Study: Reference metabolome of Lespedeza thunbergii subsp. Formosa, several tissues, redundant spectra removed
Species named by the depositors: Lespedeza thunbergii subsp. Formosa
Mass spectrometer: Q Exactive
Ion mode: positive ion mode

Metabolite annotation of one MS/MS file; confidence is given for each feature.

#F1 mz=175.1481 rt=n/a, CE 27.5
175.148: 100 (precursor) | 133.101: 79 (C10H13+ (C3H6 lost)) | 119.086: 72 (C9H11+ (C4H8 lost)) | 105.070: 42 (C8H9+ (C5H10 lost)) | 98.985: 26 | 69.071: 19 (C5H9+) | 81.071: 17 (C6H9+ (C7H10 lost)) | 91.055: 16 (C7H7+ (C6H12 lost)) | 147.117: 16 (C11H15+ (C2H4 lost)) | 95.086: 14 (C7H11+ (C6H8 lost)) | 131.085: 10 (C10H11+ (C3H8 lost)) | 161.047: 10 | 107.086: 9 (C8H11+ (C5H8 lost)) | 55.055: 8 (C4H7+) | 93.070: 7 (C7H9+ (C6H10 lost)) | 83.086: 6 (C6H11+ (C7H8 lost)) | 117.070: 5 (C9H9+ (C4H10 lost)) | 145.101: 5 (C11H13+ (C2H6 lost))
-> Ion formula C13H19+; adduct and structure open.
Possible structures for C13H20O [M+H-H2O]+ (probability): 2,5,5-trimethyl-1,3,6,7-tetrahydronaphthalen-2-ol, CC1(O)CC=C2C(=CCCC2(C)C)C1, p=12% | CC1=CC2=CC(O)CC(C)(C)C2CC1 (in silico), p=3% | none of these, p=85%

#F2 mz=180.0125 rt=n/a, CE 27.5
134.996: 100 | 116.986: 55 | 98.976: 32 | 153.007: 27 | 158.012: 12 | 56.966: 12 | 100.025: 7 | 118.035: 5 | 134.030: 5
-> Unknown.

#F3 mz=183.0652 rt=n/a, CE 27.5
95.050: 100 (C6H7O+ (C3H4O3 lost)) | 123.044: 85 (C7H7O2+ (C2H4O2 lost)) | 140.047: 30 (C7H8O3+•) | 155.070: 27 (C8H11O3+ (CO lost)) | 53.039: 10 (C4H5+) | 67.055: 9 (C5H7+) | 124.076: 9 | 183.065: 9 (precursor) | 65.039: 5 (C5H5+) | 105.045: 5 | 55.019: 4 (C3H3O+)
-> Neutral formula C9H10O4 ([M+H]+); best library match Syringaldehyde, SMILES COc1cc(C=O)cc(OC)c1O.

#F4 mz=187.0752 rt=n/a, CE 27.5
187.075: 100 (precursor) | 91.055: 16 (C7H7+ (C5H4O2 lost)) | 116.062: 9 (C9H8+•) | 115.054: 8 (C9H7+ (C3H4O2 lost)) | 144.057: 7 (C10H8O+•) | 88.022: 6 | 159.081: 5 (C11H11O+ (CO lost)) | 131.086: 5 (C10H11+ (C2O2 lost)) | 141.070: 5 (C11H9+ (CH2O2 lost)) | 137.984: 4 | 56.966: 4 | 145.101: 4 | 131.049: 3 (C9H7O+ (C3H4O lost)) | 129.070: 3 (C10H9+ (C2H2O2 lost)) | 69.034: 3 (C4H5O+) | 84.045: 3 | 103.054: 2 (C8H7+ (C4H4O2 lost)) | 81.034: 2 (C5H5O+)
-> Ion formula C12H11O2+; adduct and structure open.

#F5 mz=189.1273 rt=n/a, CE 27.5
189.127: 100 (precursor) | 171.117: 56 (C13H15+ (H2O lost)) | 156.093: 38 (C12H12+•) | 145.101: 16 (C11H13+ (C2H4O lost)) | 147.117: 14 (C11H15+ (C2H2O lost)) | 119.086: 14 (C9H11+ (C4H6O lost)) | 159.117: 12 (C12H15+ (CH2O lost)) | 105.070: 9 (C8H9+ (C5H8O lost)) | 174.104: 8 (C12H14O+•) | 147.080: 6 (C10H11O+ (C3H6 lost)) | 143.085: 5 (C11H11+ (C2H6O lost)) | 131.086: 5 (C10H11+ (C3H6O lost)) | 141.070: 5 (C11H9+ (C2H8O lost)) | 159.081: 5 (C11H11O+ (C2H6 lost)) | 133.101: 4 (C10H13+ (C3H4O lost)) | 91.055: 4 (C7H7+ (C6H10O lost)) | 69.034: 4 (C4H5O+) | 129.070: 4 (C10H9+ (C3H8O lost))
-> Ion formula C13H17O+; adduct and structure open.

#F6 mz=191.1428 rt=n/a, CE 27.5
133.101: 100 (C10H13+ (C3H6O lost)) | 137.096: 15 (C9H13O+ (C4H6 lost)) | 107.086: 15 (C8H11+ (C5H8O lost)) | 191.143: 14 (precursor) | 149.132: 11 (C11H17+ (C2H2O lost)) | 121.101: 10 (C9H13+ (C4H6O lost)) | 173.133: 9 (C13H17+ (H2O lost)) | 105.070: 8 (C8H9+ (C5H10O lost)) | 69.034: 6 (C4H5O+) | 109.102: 5 (C8H13+ (C5H6O lost)) | 131.086: 5 (C10H11+ (C3H8O lost)) | 93.070: 5 (C7H9+ (C6H10O lost)) | 79.055: 4 (C6H7+) | 81.071: 4 (C6H9+)
-> Ion formula C13H19O+; adduct and structure open.
Possible structures (probability): CC1=CC(=O)CC(C)(C)C1C=CC(C)O as [M+H-H2O]+, p=9% | 4-(2,6,6-Trimethylcyclohexa-1,3-dienyl)but-3-en-2-one, CC(=O)C=CC1=C(C)C=CCC1(C)C as [M+H]+, p=5% | CC(=O)C=CC1C(C)=CCC(O)C1(C)C as [M+H-H2O]+, p=4% | Megastigmatrienone, C=CC=CC1C(C)=CC(=O)CC1(C)C as [M+H]+, p=3% | none of these, p=79%

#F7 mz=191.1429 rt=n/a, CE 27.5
191.143: 100 (precursor) | 121.101: 32 (C9H13+ (C4H6O lost)) | 107.086: 32 (C8H11+ (C5H8O lost)) | 173.133: 29 (C13H17+ (H2O lost)) | 133.101: 26 (C10H13+ (C3H6O lost)) | 105.070: 20 (C8H9+ (C5H10O lost)) | 135.080: 18 (C9H11O+ (C4H8 lost)) | 147.117: 16 (C11H15+ (C2H4O lost)) | 131.086: 16 (C10H11+ (C3H8O lost)) | 149.132: 15 (C11H17+ (C2H2O lost)) | 93.070: 14 (C7H9+ (C6H10O lost)) | 71.050: 14 (C4H7O+) | 95.086: 13 (C7H11+ (C6H8O lost)) | 97.065: 13 (C6H9O+ (C7H10 lost)) | 91.055: 12 (C7H7+) | 119.086: 10 (C9H11+ (C4H8O lost)) | 81.071: 10 (C6H9+) | 145.101: 8 (C11H13+ (C2H6O lost))
-> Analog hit: Dihydrojasmonic Acid | CCCCCC1C(=O)CCC1CC(=O)O | [M+H-2H2O]+ | delta +14.0157 | +CH2. That gives C13H19O+. Most simply one more CH2 (methylated form or homolog), position undetermined. The formula is firmer than the structure.

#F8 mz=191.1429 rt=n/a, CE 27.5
191.143: 100 (precursor) | 107.086: 20 (C8H11+ (C5H8O lost)) | 121.101: 11 (C9H13+ (C4H6O lost)) | 133.101: 11 (C10H13+ (C3H6O lost)) | 173.132: 11 (C13H17+ (H2O lost)) | 135.080: 10 (C9H11O+ (C4H8 lost)) | 83.050: 10 (C5H7O+) | 69.034: 10 (C4H5O+) | 131.086: 8 (C10H11+ (C3H8O lost)) | 95.086: 7 (C7H11+ (C6H8O lost)) | 69.071: 7 (C5H9+) | 93.071: 6 (C7H9+ (C6H10O lost)) | 105.070: 6 (C8H9+ (C5H10O lost)) | 145.101: 6 (C11H13+ (C2H6O lost)) | 91.055: 5 (C7H7+) | 158.109: 5 (C12H14+•) | 147.117: 5 (C11H15+ (C2H4O lost)) | 135.117: 5 (C10H15+ (C3H4O lost))
-> Ion formula C13H19O+; adduct and structure open.

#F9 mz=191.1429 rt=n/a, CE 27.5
133.101: 100 (C10H13+ (C3H6O lost)) | 191.143: 65 (precursor) | 173.132: 50 (C13H17+ (H2O lost)) | 131.086: 35 (C10H11+ (C3H8O lost)) | 105.070: 34 (C8H9+ (C5H10O lost)) | 107.086: 21 (C8H11+ (C5H8O lost)) | 147.117: 16 (C11H15+ (C2H4O lost)) | 145.101: 16 (C11H13+ (C2H6O lost)) | 91.055: 14 (C7H7+) | 121.101: 13 (C9H13+ (C4H6O lost)) | 135.080: 12 (C9H11O+ (C4H8 lost)) | 119.086: 12 (C9H11+ (C4H8O lost)) | 93.070: 12 (C7H9+ (C6H10O lost)) | 149.133: 11 (C11H17+ (C2H2O lost)) | 81.070: 9 (C6H9+) | 97.065: 9 (C6H9O+ (C7H10 lost)) | 95.086: 9 (C7H11+ (C6H8O lost)) | 69.071: 9 (C5H9+)
-> Ion formula C13H19O+; adduct and structure open.

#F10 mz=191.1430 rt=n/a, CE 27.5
191.143: 100 (precursor) | 173.133: 60 (C13H17+ (H2O lost)) | 133.101: 56 (C10H13+ (C3H6O lost)) | 107.086: 49 (C8H11+ (C5H8O lost)) | 131.086: 47 (C10H11+ (C3H8O lost)) | 105.070: 46 (C8H9+ (C5H10O lost)) | 69.034: 40 (C4H5O+) | 119.086: 35 (C9H11+ (C4H8O lost)) | 93.070: 31 (C7H9+ (C6H10O lost)) | 121.101: 28 (C9H13+ (C4H6O lost)) | 95.086: 24 (C7H11+ (C6H8O lost)) | 147.117: 24 (C11H15+ (C2H4O lost)) | 145.101: 24 (C11H13+ (C2H6O lost)) | 135.080: 22 (C9H11O+ (C4H8 lost)) | 91.055: 21 (C7H7+) | 81.071: 20 (C6H9+) | 79.055: 18 (C6H7+) | 149.132: 17 (C11H17+ (C2H2O lost))
-> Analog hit: Dihydrojasmonic Acid | CCCCCC1C(=O)CCC1CC(=O)O | [M+H-2H2O]+ | delta +14.0157 | +CH2. Ion formula C13H19O+. Suggests one more CH2 (methylated form or homolog). The link is tentative.

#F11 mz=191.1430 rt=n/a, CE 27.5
191.143: 100 (precursor) | 107.086: 23 (C8H11+ (C5H8O lost)) | 133.101: 18 (C10H13+ (C3H6O lost)) | 173.133: 17 (C13H17+ (H2O lost)) | 121.101: 15 (C9H13+ (C4H6O lost)) | 131.086: 14 (C10H11+ (C3H8O lost)) | 135.080: 13 (C9H11O+ (C4H8 lost)) | 105.070: 12 (C8H9+ (C5H10O lost)) | 69.034: 11 (C4H5O+) | 83.050: 10 (C5H7O+) | 119.086: 8 (C9H11+ (C4H8O lost)) | 93.070: 8 (C7H9+ (C6H10O lost)) | 158.109: 7 (C12H14+•) | 147.117: 7 (C11H15+ (C2H4O lost)) | 91.055: 7 (C7H7+) | 95.086: 7 (C7H11+ (C6H8O lost)) | 81.071: 6 (C6H9+) | 149.132: 6 (C11H17+ (C2H2O lost))
-> Ion formula C13H19O+; adduct and structure open.

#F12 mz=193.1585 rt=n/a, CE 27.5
175.148: 100 (C13H19+ (H2O lost)) | 119.086: 97 (C9H11+ (C4H10O lost)) | 133.101: 79 (C10H13+ (C3H8O lost)) | 83.050: 62 (C5H7O+) | 81.070: 62 (C6H9+) | 193.159: 59 (precursor) | 105.070: 53 (C8H9+ (C5H12O lost)) | 107.086: 51 (C8H11+ (C5H10O lost)) | 109.101: 51 (C8H13+ (C5H8O lost)) | 95.086: 50 (C7H11+ (C6H10O lost)) | 55.055: 41 (C4H7+) | 135.117: 39 (C10H15+ (C3H6O lost)) | 93.070: 38 (C7H9+) | 69.071: 29 (C5H9+) | 67.055: 26 (C5H7+) | 121.101: 23 (C9H13+ (C4H8O lost)) | 137.096: 22 (C9H13O+ (C4H8 lost)) | 147.117: 18 (C11H15+ (C2H6O lost))
-> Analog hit: 12-Hydroxy lauric acid | O=C(O)CCCCCCCCCCCO | [M+H-2H2O]+ | delta +12.0000 | +C. Ion formula C13H21O+.

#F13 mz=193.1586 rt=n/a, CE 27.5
83.050: 100 (C5H7O+) | 55.055: 64 (C4H7+) | 81.071: 52 (C6H9+) | 109.102: 44 (C8H13+ (C5H8O lost)) | 193.159: 34 (precursor) | 137.096: 29 (C9H13O+ (C4H8 lost)) | 67.055: 27 (C5H7+) | 95.086: 23 (C7H11+ (C6H10O lost)) | 175.148: 22 (C13H19+ (H2O lost)) | 133.101: 22 (C10H13+ (C3H8O lost)) | 69.071: 20 (C5H9+) | 107.086: 19 (C8H11+ (C5H10O lost)) | 119.086: 18 (C9H11+ (C4H10O lost)) | 79.055: 18 (C6H7+) | 135.117: 17 (C10H15+ (C3H6O lost)) | 93.070: 16 (C7H9+) | 105.070: 12 (C8H9+ (C5H12O lost)) | 109.065: 8 (C7H9O+ (C6H12 lost))
-> Ion formula C13H21O+; adduct and structure open.
Possible structures for C13H20O [M+H]+ (probability): pseudoionone, CC(=O)C=CC=C(C)CCC=C(C)C, p=17% | Ionone, CC(=O)C=CC1C(C)=CCCC1(C)C, p=9% | 8-methyl-5-propan-2-ylnona-3,6,8-trien-2-one, C=C(C)C=CC(C=CC(C)=O)C(C)C, p=3% | none of these, p=71%

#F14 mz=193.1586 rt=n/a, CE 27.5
175.148: 100 (C13H19+ (H2O lost)) | 119.086: 83 (C9H11+ (C4H10O lost)) | 133.101: 65 (C10H13+ (C3H8O lost)) | 193.159: 56 (precursor) | 105.070: 39 (C8H9+ (C5H12O lost)) | 95.086: 35 (C7H11+ (C6H10O lost)) | 81.071: 32 (C6H9+) | 107.086: 32 (C8H11+ (C5H10O lost)) | 93.070: 25 (C7H9+) | 109.101: 24 (C8H13+ (C5H8O lost)) | 135.117: 22 (C10H15+ (C3H6O lost)) | 147.117: 16 (C11H15+ (C2H6O lost)) | 121.101: 15 (C9H13+ (C4H8O lost)) | 69.071: 14 (C5H9+) | 91.055: 12 (C7H7+) | 67.055: 11 (C5H7+) | 149.132: 11 (C11H17+ (C2H4O lost)) | 55.055: 10 (C4H7+)
-> Ion formula C13H21O+; adduct and structure open.

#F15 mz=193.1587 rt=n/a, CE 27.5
175.148: 100 (C13H19+ (H2O lost)) | 119.086: 98 (C9H11+ (C4H10O lost)) | 133.101: 77 (C10H13+ (C3H8O lost)) | 193.159: 72 (precursor) | 105.070: 51 (C8H9+ (C5H12O lost)) | 109.102: 49 (C8H13+ (C5H8O lost)) | 95.086: 46 (C7H11+ (C6H10O lost)) | 107.086: 45 (C8H11+ (C5H10O lost)) | 81.071: 40 (C6H9+) | 93.070: 33 (C7H9+) | 135.117: 32 (C10H15+ (C3H6O lost)) | 99.081: 28 (C6H11O+ (C7H10 lost)) | 55.055: 25 (C4H7+) | 67.055: 25 (C5H7+) | 91.055: 22 (C7H7+) | 121.101: 21 (C9H13+ (C4H8O lost)) | 69.071: 20 (C5H9+) | 147.117: 18 (C11H15+ (C2H6O lost))
-> Level 3: related to the [M+H-2H2O]+ ion of 12-Hydroxy lauric acid, O=C(O)CCCCCCCCCCCO, with +C (+12.0000 Da). Ion formula C13H21O+.

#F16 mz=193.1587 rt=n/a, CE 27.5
105.070: 100 (C8H9+ (C5H12O lost)) | 133.065: 70 | 161.060: 69 | 175.148: 65 (C13H19+ (H2O lost)) | 133.101: 54 (C10H13+ (C3H8O lost)) | 119.086: 53 (C9H11+ (C4H10O lost)) | 193.159: 46 (precursor) | 109.102: 32 (C8H13+ (C5H8O lost)) | 107.086: 29 (C8H11+ (C5H10O lost)) | 95.086: 29 (C7H11+ (C6H10O lost)) | 81.071: 28 (C6H9+) | 135.117: 26 (C10H15+ (C3H6O lost)) | 93.070: 24 (C7H9+) | 91.055: 23 (C7H7+) | 79.055: 20 (C6H7+) | 147.117: 20 (C11H15+ (C2H6O lost)) | 67.055: 18 (C5H7+) | 69.071: 16 (C5H9+)
-> Ion formula C13H21O+; adduct and structure open.

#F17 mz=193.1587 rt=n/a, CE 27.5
133.101: 100 (C10H13+ (C3H8O lost)) | 175.148: 95 (C13H19+ (H2O lost)) | 119.086: 83 (C9H11+ (C4H10O lost)) | 109.102: 75 (C8H13+ (C5H8O lost)) | 135.117: 73 (C10H15+ (C3H6O lost)) | 107.086: 70 (C8H11+ (C5H10O lost)) | 105.070: 67 (C8H9+ (C5H12O lost)) | 55.055: 65 (C4H7+) | 81.071: 61 (C6H9+) | 193.159: 56 (precursor) | 95.086: 51 (C7H11+ (C6H10O lost)) | 93.070: 49 (C7H9+) | 79.055: 42 (C6H7+) | 67.055: 42 (C5H7+) | 83.050: 41 (C5H7O+) | 133.065: 40 | 161.060: 38 | 69.071: 33 (C5H9+)
-> Ion formula C13H21O+; adduct and structure open.
Possible structures for C13H20O [M+H]+ (probability): Ionone, CC(=O)C=CC1C(C)=CCCC1(C)C, p=12% | none of these, p=88%

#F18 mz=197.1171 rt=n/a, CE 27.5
179.107: 100 (C11H15O2+ (H2O lost)) | 197.117: 85 (precursor) | 133.101: 63 (C10H13+ (CH2O2 + H2O lost)) | 107.086: 57 (C8H11+ (C3H6O3 lost)) | 135.117: 50 (C10H15+ (CH2O3 lost)) | 150.969: 35 | 173.985: 32 | 161.096: 31 (C11H13O+ (2 H2O lost)) | 137.060: 28 (C8H9O2+ (C3H8O lost)) | 125.060: 26 | 93.070: 24 (C7H9+) | 105.070: 24 (C8H9+ (C3H8O3 lost)) | 91.055: 16 (C7H7+) | 81.071: 15 (C6H9+) | 155.974: 12 | 55.055: 11 | 132.958: 11 | 95.050: 11 (C6H7O+)
-> C11H16O3, [M+H]+: Loliolide or an isomer (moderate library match). CC1(C)CC(O)CC2(C)OC(=O)C=C12

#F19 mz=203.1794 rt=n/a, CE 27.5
203.180: 100 (precursor) | 119.086: 83 (C9H11+ (C6H12 lost)) | 105.070: 82 (C8H9+ (C7H14 lost)) | 147.117: 68 (C11H15+ (C4H8 lost)) | 133.101: 45 (C10H13+ (C5H10 lost)) | 95.086: 35 (C7H11+) | 81.071: 34 (C6H9+) | 109.102: 28 (C8H13+ (C7H10 lost)) | 161.133: 22 (C12H17+ (C3H6 lost)) | 107.086: 20 (C8H11+ (C7H12 lost)) | 69.071: 17 (C5H9+) | 161.060: 16 | 121.101: 16 (C9H13+ (C6H10 lost)) | 93.070: 15 (C7H9+) | 91.055: 15 (C7H7+) | 67.055: 13 (C5H7+) | 145.101: 10 (C11H13+ (C4H10 lost)) | 123.117: 8 (C9H15+ (C6H8 lost))
-> Ion formula C15H23+; adduct and structure open.

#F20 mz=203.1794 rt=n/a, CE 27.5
203.180: 100 (precursor) | 95.086: 50 (C7H11+) | 147.117: 37 (C11H15+ (C4H8 lost)) | 105.070: 34 (C8H9+ (C7H14 lost)) | 133.101: 33 (C10H13+ (C5H10 lost)) | 109.102: 32 (C8H13+ (C7H10 lost)) | 119.086: 29 (C9H11+ (C6H12 lost)) | 107.086: 24 (C8H11+ (C7H12 lost)) | 81.071: 22 (C6H9+) | 161.133: 21 (C12H17+ (C3H6 lost)) | 93.070: 15 (C7H9+) | 121.101: 13 (C9H13+ (C6H10 lost)) | 91.055: 13 (C7H7+) | 67.055: 12 (C5H7+) | 126.055: 11 | 114.055: 9 | 145.101: 9 (C11H13+ (C4H10 lost)) | 97.029: 8
-> Ion formula C15H23+; adduct and structure open.

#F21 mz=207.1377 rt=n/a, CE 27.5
95.086: 100 (C7H11+) | 207.138: 99 (precursor) | 123.081: 73 (C8H11O+ (C5H8O lost)) | 149.096: 73 (C10H13O+ (C3H6O lost)) | 105.070: 56 (C8H9+) | 119.086: 52 (C9H11+ (C4H8O2 lost)) | 189.127: 51 (C13H17O+ (H2O lost)) | 147.117: 47 (C11H15+ (C2H4O2 lost)) | 107.086: 38 (C8H11+) | 91.055: 36 (C7H7+) | 161.132: 35 (C12H17+ (CH2O2 lost)) | 121.101: 34 (C9H13+ (C4H6O2 lost)) | 67.055: 33 (C5H7+) | 93.070: 27 (C7H9+) | 133.101: 25 (C10H13+ (C3H6O2 lost)) | 137.096: 22 (C9H13O+ (C4H6O lost)) | 109.065: 21 (C7H9O+ (C6H10O lost)) | 69.034: 20 (C4H5O+)
-> Ion formula C13H19O2+; adduct and structure open.
Possible structures for C13H18O2 [M+H]+ (probability): 4-Oxo-b-ionone, CC(=O)C=CC1=C(C)C(=O)CCC1(C)C, p=8% | 3,5,5-trimethyl-4-[(E)-3-oxobut-1-enyl]cyclohex-2-en-1-one, CC(=O)C=CC1C(C)=CC(=O)CC1(C)C, p=5% | none of these, p=87%

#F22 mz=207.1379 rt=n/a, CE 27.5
163.112: 100 (C11H15O+ (C2H4O lost)) | 121.065: 59 (C8H9O+ (C5H10O lost)) | 207.138: 47 (precursor) | 91.055: 45 (C7H7+) | 175.039: 41 | 119.049: 38 (C8H7O+ (C5H12O lost)) | 133.065: 35 (C9H9O+ (C4H10O lost)) | 147.044: 34 | 69.034: 26 (C4H5O+) | 123.081: 21 (C8H11O+ (C5H8O lost)) | 161.060: 14 | 105.070: 13 (C8H9+) | 55.055: 13 (C4H7+) | 135.081: 13 (C9H11O+ (C4H8O lost)) | 189.127: 10 (C13H17O+ (H2O lost)) | 95.086: 10 (C7H11+) | 119.086: 9 (C9H11+ (C4H8O2 lost)) | 79.055: 8 (C6H7+)
-> Ion formula C13H19O2+; adduct and structure open.

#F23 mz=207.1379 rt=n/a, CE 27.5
149.096: 100 (C10H13O+ (C3H6O lost)) | 207.138: 68 (precursor) | 189.127: 33 (C13H17O+ (H2O lost)) | 119.086: 32 (C9H11+ (C4H8O2 lost)) | 123.081: 31 (C8H11O+ (C5H8O lost)) | 105.070: 30 (C8H9+) | 147.117: 28 (C11H15+ (C2H4O2 lost)) | 107.086: 24 (C8H11+) | 137.096: 22 (C9H13O+ (C4H6O lost)) | 91.055: 21 (C7H7+) | 109.065: 21 (C7H9O+ (C6H10O lost)) | 161.132: 20 (C12H17+ (CH2O2 lost)) | 93.070: 18 (C7H9+) | 121.101: 17 (C9H13+ (C4H6O2 lost)) | 95.086: 17 (C7H11+) | 85.029: 14 (C4H5O2+) | 81.071: 13 (C6H9+) | 119.049: 12 (C8H7O+ (C5H12O lost))
-> Ion formula C13H19O2+; adduct and structure open.

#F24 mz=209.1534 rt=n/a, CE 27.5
69.034: 100 (C4H5O+) | 209.153: 78 (precursor) | 191.143: 30 (C13H19O+ (H2O lost)) | 81.071: 27 (C6H9+) | 109.065: 25 (C7H9O+) | 123.117: 17 (C9H15+ (C4H6O2 lost)) | 121.101: 16 (C9H13+ (C4H8O2 lost)) | 107.086: 14 (C8H11+) | 93.070: 13 (C7H9+) | 133.101: 13 (C10H13+ (C3H8O2 lost)) | 173.133: 9 (C13H17+ (2 H2O lost)) | 79.055: 8 (C6H7+) | 55.055: 8 (C4H7+) | 95.086: 8 (C7H11+) | 67.055: 7 (C5H7+) | 105.070: 7 (C8H9+) | 135.080: 7 (C9H11O+ (C4H10O lost)) | 109.101: 6 (C8H13+)
-> Ion formula C13H21O2+; adduct and structure open.

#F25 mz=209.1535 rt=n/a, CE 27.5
95.050: 100 (C6H7O+) | 151.112: 64 (C10H15O+ (C3H6O lost)) | 167.143: 37 (C11H19O+ (C2H2O lost)) | 83.050: 37 (C5H7O+) | 209.153: 34 (precursor) | 55.055: 31 (C4H7+) | 153.091: 31 (C9H13O2+ (C4H8 lost)) | 191.143: 27 (C13H19O+ (H2O lost)) | 107.086: 24 (C8H11+) | 83.086: 21 (C6H11+) | 99.044: 20 (C5H7O2+) | 121.101: 18 (C9H13+ (C4H8O2 lost)) | 109.101: 17 (C8H13+) | 133.101: 15 (C10H13+ (C3H8O2 lost)) | 95.086: 14 (C7H11+) | 81.071: 13 (C6H9+) | 149.133: 13 (C11H17+ (C2H4O2 lost)) | 71.050: 11 (C4H7O+)
-> Ion formula C13H21O2+; adduct and structure open.

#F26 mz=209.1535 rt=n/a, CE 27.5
83.050: 100 (C5H7O+) | 167.143: 92 (C11H19O+ (C2H2O lost)) | 55.055: 86 (C4H7+) | 209.154: 60 (precursor) | 151.112: 60 (C10H15O+ (C3H6O lost)) | 83.086: 53 (C6H11+) | 121.101: 46 (C9H13+ (C4H8O2 lost)) | 95.050: 37 (C6H7O+) | 109.102: 34 (C8H13+) | 107.086: 33 (C8H11+) | 109.065: 30 (C7H9O+) | 93.070: 22 (C7H9+) | 81.070: 21 (C6H9+) | 133.101: 18 (C10H13+ (C3H8O2 lost)) | 125.096: 17 (C8H13O+ (C5H8O lost)) | 149.060: 17 | 97.065: 15 (C6H9O+) | 153.091: 15 (C9H13O2+ (C4H8 lost))
-> Ion formula C13H21O2+; adduct and structure open.

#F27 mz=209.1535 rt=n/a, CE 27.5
83.050: 100 (C5H7O+) | 121.101: 96 (C9H13+ (C4H8O2 lost)) | 167.143: 94 (C11H19O+ (C2H2O lost)) | 55.055: 92 (C4H7+) | 209.153: 72 (precursor) | 151.112: 59 (C10H15O+ (C3H6O lost)) | 83.086: 58 (C6H11+) | 95.050: 56 (C6H7O+) | 107.086: 46 (C8H11+) | 109.065: 38 (C7H9O+) | 93.070: 35 (C7H9+) | 109.101: 30 (C8H13+) | 191.143: 27 (C13H19O+ (H2O lost)) | 81.070: 24 (C6H9+) | 69.034: 22 (C4H5O+) | 133.101: 21 (C10H13+ (C3H8O2 lost)) | 95.086: 20 (C7H11+) | 153.091: 19 (C9H13O2+ (C4H8 lost))
-> Ion formula C13H21O2+; adduct and structure open.

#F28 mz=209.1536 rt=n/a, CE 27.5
109.065: 100 (C7H9O+) | 133.101: 52 (C10H13+ (C3H8O2 lost)) | 209.154: 38 (precursor) | 97.065: 31 (C6H9O+) | 191.143: 29 (C13H19O+ (H2O lost)) | 81.071: 29 (C6H9+) | 153.091: 28 (C9H13O2+ (C4H8 lost)) | 95.050: 26 (C6H7O+) | 173.133: 26 (C13H17+ (2 H2O lost)) | 109.102: 23 (C8H13+) | 121.101: 22 (C9H13+ (C4H8O2 lost)) | 107.086: 19 (C8H11+) | 131.086: 17 (C10H11+ (C3H10O2 lost)) | 93.070: 14 (C7H9+) | 105.070: 14 (C8H9+) | 135.080: 13 (C9H11O+ (C4H10O lost)) | 79.055: 11 (C6H7+) | 95.086: 11 (C7H11+)
-> Ion formula C13H21O2+; adduct and structure open.

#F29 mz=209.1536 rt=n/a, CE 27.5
83.050: 100 (C5H7O+) | 55.055: 94 (C4H7+) | 167.143: 94 (C11H19O+ (C2H2O lost)) | 209.154: 80 (precursor) | 107.086: 63 (C8H11+) | 151.112: 62 (C10H15O+ (C3H6O lost)) | 133.101: 56 (C10H13+ (C3H8O2 lost)) | 83.086: 54 (C6H11+) | 109.065: 49 (C7H9O+) | 191.143: 47 (C13H19O+ (H2O lost)) | 93.070: 38 (C7H9+) | 81.071: 38 (C6H9+) | 109.101: 36 (C8H13+) | 121.101: 35 (C9H13+ (C4H8O2 lost)) | 137.096: 25 (C9H13O+ (C4H8O lost)) | 149.133: 25 (C11H17+ (C2H4O2 lost)) | 95.086: 24 (C7H11+) | 91.055: 22 (C7H7+)
-> Ion formula C13H21O2+; adduct and structure open.
